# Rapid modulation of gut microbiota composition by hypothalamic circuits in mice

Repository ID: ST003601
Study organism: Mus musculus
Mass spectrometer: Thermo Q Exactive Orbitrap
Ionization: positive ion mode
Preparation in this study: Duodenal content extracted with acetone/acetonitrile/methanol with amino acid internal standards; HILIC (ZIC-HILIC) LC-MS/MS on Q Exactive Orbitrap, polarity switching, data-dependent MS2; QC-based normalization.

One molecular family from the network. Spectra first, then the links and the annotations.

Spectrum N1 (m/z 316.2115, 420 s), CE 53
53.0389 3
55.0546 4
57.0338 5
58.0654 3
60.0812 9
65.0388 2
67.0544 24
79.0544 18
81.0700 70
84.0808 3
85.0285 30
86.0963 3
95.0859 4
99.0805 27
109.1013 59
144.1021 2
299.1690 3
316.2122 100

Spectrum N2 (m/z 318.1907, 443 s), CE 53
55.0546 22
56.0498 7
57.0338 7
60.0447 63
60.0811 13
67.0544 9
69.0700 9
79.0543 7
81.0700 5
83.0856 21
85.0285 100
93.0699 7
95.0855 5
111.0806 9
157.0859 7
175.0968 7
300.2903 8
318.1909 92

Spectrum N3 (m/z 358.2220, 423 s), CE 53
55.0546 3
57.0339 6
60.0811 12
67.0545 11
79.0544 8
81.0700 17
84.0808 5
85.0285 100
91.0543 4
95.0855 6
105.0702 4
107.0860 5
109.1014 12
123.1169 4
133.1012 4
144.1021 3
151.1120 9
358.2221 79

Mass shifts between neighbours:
N3 - N2: 40.0313 (+C3H4)
N3 - N1: 42.0105 (+C2H2O)

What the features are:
N3: Lipid: CAR 11:2;O2 (C18H31NO6, [M+H]+).
N2: acylcarnitine; CAR 8:1;O2; C15H27NO6; [M+H]+.
N1: acylcarnitine; CAR 9:1;O; C16H29NO5; [M+H]+. The places of the oxygens and of any double bond are not determined.
